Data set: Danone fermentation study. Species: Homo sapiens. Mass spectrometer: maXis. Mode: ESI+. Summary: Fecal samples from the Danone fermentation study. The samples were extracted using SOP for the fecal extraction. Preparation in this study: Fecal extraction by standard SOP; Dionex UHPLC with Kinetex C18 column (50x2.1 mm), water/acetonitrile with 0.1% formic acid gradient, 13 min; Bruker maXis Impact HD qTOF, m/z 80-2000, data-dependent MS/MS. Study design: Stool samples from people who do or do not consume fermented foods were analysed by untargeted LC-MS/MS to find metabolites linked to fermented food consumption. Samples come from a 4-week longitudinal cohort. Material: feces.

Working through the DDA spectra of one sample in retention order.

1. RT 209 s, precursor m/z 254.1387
# main peaks (>10%)
117.0703 [C9H9+], 145.0984, 163.0755 [C10H11O2+ (C3H9NO2 lost)], 191.1073 [C12H15O2+ (CH5NO2 lost)], 193.0547, 219.1032, 254.1391 [precursor]
# other peaks (<10%)
81.0703 [C6H9+], 105.0326, 115.0536 [C9H7+], 116.0611, 119.0844, 123.0703, 123.1149, 129.0695, 137.1285, 139.1094, 140.1040, 148.1272, 149.0573, 149.0973, 153.0519, 169.1574, 173.0947, 175.0469, 179.1394, 192.1176, 195.1355, 205.0684, 209.1273, 211.0644, 218.1134, 219.0621, 220.0979 [C12H14NO3+ (CH6O lost)], 237.0777, 248.0613
Result: Ion formula C13H20NO4+; adduct and structure open.

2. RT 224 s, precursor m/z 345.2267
# main peaks (>10%)
79.0545 [C6H7+], 81.0705 [C6H9+], 93.0715, 95.0531, 105.0321, 107.0854 [C8H11+], 111.1174 [C8H15+], 121.1014 [C9H13+], 123.1157, 125.0951, 135.1159, 137.0985, 139.1119 [C9H15O+], 145.1052, 147.1138, 149.0992, 163.0754 [C10H11O2+], 164.0809, 185.1186, 189.1128 [C9H17O4+], 190.1153, 193.1197, 195.1194, 203.1290, 211.1330 [C12H19O3+], 256.0441, 263.1964, 273.1842 [C18H25O2+ (H8O4 lost)], 274.1891, 291.1954 [C18H27O3+ (3 H2O lost)], 309.2059 [C18H29O4+ (2 H2O lost)], 311.2241, 327.2183, 343.1621
# other peaks (<10%)
91.0525, 238.0480
Result: Ion C18H33O6+, likely [M+H]+ of C18H32O6; structure open.

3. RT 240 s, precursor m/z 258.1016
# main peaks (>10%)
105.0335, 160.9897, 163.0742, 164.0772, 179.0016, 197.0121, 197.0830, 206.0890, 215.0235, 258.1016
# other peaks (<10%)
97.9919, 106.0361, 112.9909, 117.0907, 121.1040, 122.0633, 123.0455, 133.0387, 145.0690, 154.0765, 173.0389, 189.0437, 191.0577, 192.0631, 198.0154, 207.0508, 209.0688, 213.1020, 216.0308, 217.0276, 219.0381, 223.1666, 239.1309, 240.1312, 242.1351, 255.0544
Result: Not annotated.

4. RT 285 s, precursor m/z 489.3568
# main peaks (>10%)
119.0854 [C9H11+], 135.1182, 145.0999, 161.1329 [C12H17+], 163.1157, 163.1472 [C12H19+], 175.1489 [C13H19+], 177.1641 [C13H21+], 187.1478 [C14H19+], 189.1622, 191.1822, 201.1641 [C15H21+], 205.1580 [C14H21O+], 206.1637, 207.1727, 219.1742 [C15H23O+], 247.1710, 395.3345, 407.3344, 408.3326, 409.3417, 425.3412 [C29H45O2+ (CH2O2 + H2O lost)], 426.3483 [C29H46O2+•], 435.3261 [C30H43O2+ (3 H2O lost)], 443.3529 [C29H47O3+ (CH2O2 lost)], 453.3363 [C30H45O3+ (2 H2O lost)], 454.3442 [C30H46O3+•], 471.3466 [C30H47O4+ (H2O lost)], 472.3455, 487.3344, 489.3541 [precursor]
# other peaks (<10%)
117.0674, 188.1542, 357.1974, 437.3304, 444.3678
Result: Ion C30H49O5+, likely [M+H]+ of C30H48O5; structure open.
Possible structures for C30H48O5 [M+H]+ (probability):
  euscaphic acid, CC1CCC2(C(=O)O)CCC3(C)C(=CCC4C5(C)CC(O)C(O)C(C)(C)C5CCC43C)C2C1(C)O (8%)
  bayogenin, CC1(C)CCC2(C(=O)O)CCC3(C)C(=CCC4C5(C)CC(O)C(O)C(C)(CO)C5CCC43C)C2C1 (6%)
  Asiatic Acid, CC1CCC2(C(=O)O)CCC3(C)C(=CCC4C5(C)CC(O)C(O)C(C)(CO)C5CCC43C)C2C1C (6%)
  Madasiatic acid, CC1CCC2(C(=O)O)CCC3(C)C(=CCC4C5(C)CC(O)C(O)C(C)(C)C5C(O)CC43C)C2C1C (6%)
  something else (74%)

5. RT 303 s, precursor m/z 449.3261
# main peaks (>10%)
131.0835, 157.1040, 177.0888, 213.1617, 287.1986, 369.1777, 395.2958 [C27H39O2+ (3 H2O lost)], 396.2999, 405.1995, 411.2898, 413.3040 [C27H41O3+ (2 H2O lost)], 414.3199, 431.3165 [C27H43O4+ (H2O lost)], 432.3233 [C27H44O4+•], 447.2993, 449.3252 [precursor]
# other peaks (<10%)
97.1031, 121.1013 [C9H13+], 131.0078, 145.0963, 161.1380, 191.1109, 197.1363, 229.1608, 233.1529 [C15H21O2+], 239.1782, 241.1953 [C18H25+], 252.1813, 253.1949, 269.1935, 335.2342, 373.2708, 377.2933, 389.2708, 398.2927, 447.2154
Result: Ion formula C27H45O5+; adduct and structure open.

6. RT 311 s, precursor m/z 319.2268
# main peaks (>10%)
255.2130, 273.2216 [C19H29O+ (CH2O2 lost)], 301.2170 [C20H29O2+ (H2O lost)], 319.2267 [precursor]
# other peaks (<10%)
81.0707 [C6H9+], 95.0851 [C7H11+], 105.0691 [C8H9+], 107.0861 [C8H11+], 109.1014 [C8H13+], 119.0860 [C9H11+], 121.1006 [C9H13+], 123.1161 [C9H15+], 131.0897, 133.0999, 135.1162 [C10H15+], 137.0948, 139.1125 [C9H15O+], 147.1174 [C11H15+], 149.1328 [C11H17+], 157.1023, 159.1173 [C12H15+], 161.1312, 165.1282 [C11H17O+], 177.1266 [C12H17O+], 185.1340, 215.1840, 225.1615, 229.1902, 241.1965, 256.2077, 259.2050 [C18H27O+ (C2H4O2 lost)], 274.2252, 283.2036, 302.2185, 303.2698, 317.2076
Result: Ion formula C20H31O3+; adduct and structure open.
Possible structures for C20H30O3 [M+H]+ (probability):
  Isosteviol, CC12CCC3C(CCC4C(C)(C(=O)O)CCCC34C)(CC1=O)C2 (33%)
  Steviol, C=C1CC23CCC4C(C)(C(=O)O)CCCC4(C)C2CCC1(O)C3 (14%)
  something else (53%)

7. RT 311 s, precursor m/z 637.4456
# main peaks (>10%)
255.2113 [C19H27+], 273.2215 [C19H29O+], 301.2153 [C20H29O2+], 319.2262 [C20H31O3+], 320.2314
# other peaks (<10%)
121.1013 [C9H13+], 147.1171, 165.1282, 274.2262, 283.2065 [C20H27O+], 302.2208, 637.4460 [precursor]
Result: Ion formula C40H61O6+; adduct and structure open.

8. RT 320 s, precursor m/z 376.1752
# main peaks (>10%)
149.0601 [C9H9O2+ (piece *CCOC(=O)c1ccccc1)], 150.0624, 357.2800
# other peaks (<10%)
105.0336, 341.2091, 358.2796
Result: [M+NH4]+ of C20H22O6: Triethylene glycol dibenzoate, O=C(OCCOCCOCCOC(=O)c1ccccc1)c1ccccc1.
Possible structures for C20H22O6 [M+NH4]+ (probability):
  Triethylene glycol dibenzoate, O=C(OCCOCCOCCOC(=O)c1ccccc1)c1ccccc1 (93%)
  something else (7%)

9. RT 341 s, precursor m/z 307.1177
# main peaks (>10%)
79.0559, 81.0709 [C6H9+], 83.0824, 91.0548 [C7H7+], 93.0704 [C7H9+], 95.0485 [C6H7O+], 95.0863 [C7H11+], 97.0648 [C6H9O+], 105.0338 [C7H5O+], 107.0863 [C8H11+], 109.1012 [C8H13+], 111.1153, 119.0887, 121.1013 [C9H13+], 123.1172 [C9H15+], 135.1193, 147.1210, 149.0599 [C9H9O2+], 151.1110 [C10H15O+], 163.0752 [C10H11O2+], 163.1503, 165.0913 [C10H13O2+], 179.1067 [C11H15O2+], 193.1236, 231.2109, 249.2232, 267.2299, 291.1950, 291.2521, 305.1508, 305.2991
# other peaks (<10%)
92.0588, 123.0743, 141.1651, 149.1367, 213.2351
Result: Ion formula C16H19O6+; adduct and structure open.

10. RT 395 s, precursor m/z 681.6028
# main peaks (>10%)
95.0858 [C7H11+], 121.1009 [C9H13+], 135.1169 [C10H15+], 287.2736 [C21H35+], 305.2844 [C21H37O+], 323.2952 [C21H39O2+], 324.2977, 341.3065
# other peaks (<10%)
81.0700 [C6H9+], 83.0857, 87.0440 [C4H7O2+], 93.0699 [C7H9+], 97.1020 [C7H13+], 101.0596, 107.0860 [C8H11+], 109.1015 [C8H13+], 123.1171 [C9H15+], 125.1325, 133.0998, 137.1326 [C10H17+], 147.1164 [C11H15+], 149.1325 [C11H17+], 151.1476 [C11H19+], 161.1323 [C12H17+], 163.1479, 165.1638 [C12H21+], 175.1478 [C13H19+], 177.1619, 189.1621, 191.1787, 205.1938, 288.2768, 306.2886, 342.3088, 365.1350, 679.4418
Result: Ion formula C42H81O6+; adduct and structure open.

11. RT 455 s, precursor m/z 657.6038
# main peaks (>10%)
247.2420 [C18H31+], 265.2524 [C18H33O+], 311.2949 [C20H39O2+], 312.2985
# other peaks (<10%)
135.1157, 266.2537
Result: Ion formula C40H81O6+; adduct and structure open. Likely class: Fatty Acyls.

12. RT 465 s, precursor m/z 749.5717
# main peaks (>10%)
337.1150, 357.2798 [C24H37O2+], 358.2894, 365.1389 [C22H21O5+], 366.1468 [C22H22O5+•], 401.2893 [C22H41O6+], 433.3323 [C27H45O4+], 445.3093 [C31H41O2+], 747.4556, 747.4979, 749.5676 [precursor]
# other peaks (<10%)
136.1219, 184.0680, 187.1176, 204.1516, 207.1394, 217.0116, 287.1637 [C18H23O3+], 291.2377, 338.0860, 339.2562, 359.2792 [C20H39O5+], 383.2728 [C29H35+], 405.3271, 446.3036, 463.2403, 507.2761, 601.4451 [C37H61O6+], 616.4933, 699.4883, 713.5381, 714.5429, 731.5637 [C48H75O5+ (H2O lost)], 732.5649, 745.3956, 747.5409
Result: Ion formula C48H77O6+; adduct and structure open.

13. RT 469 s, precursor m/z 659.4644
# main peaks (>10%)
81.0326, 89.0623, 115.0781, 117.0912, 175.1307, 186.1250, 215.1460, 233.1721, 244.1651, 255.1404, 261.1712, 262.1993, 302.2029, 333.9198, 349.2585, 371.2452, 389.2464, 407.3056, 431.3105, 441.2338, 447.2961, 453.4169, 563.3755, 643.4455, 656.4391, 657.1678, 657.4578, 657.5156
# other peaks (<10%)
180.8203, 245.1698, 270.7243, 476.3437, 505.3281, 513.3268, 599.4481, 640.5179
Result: Unassigned.

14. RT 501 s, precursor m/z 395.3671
# main peaks (>10%)
81.0696 [C6H9+], 109.1012 [C8H13+], 145.1012 [C11H13+], 159.1159 [C12H15+], 395.3676 [precursor]
# other peaks (<10%)
85.1026, 95.0867, 97.1021 [C7H13+], 105.0695 [C8H9+], 107.0845, 110.1017, 111.1169 [C8H15+], 112.1206, 117.0669, 119.0819, 121.1009 [C9H13+], 123.1170 [C9H15+], 125.1322 [C9H17+], 131.0850 [C10H11+], 133.0993, 135.1160 [C10H15+], 137.1314, 143.0834, 147.1173 [C11H15+], 149.1309, 160.1231, 161.1322 [C12H17+], 173.1320 [C13H17+], 199.1493, 201.1682, 213.1668, 215.1734, 241.1962, 255.2079, 275.2732 [C20H35+], 393.2988
Result: Ion formula C29H47+; adduct and structure open.
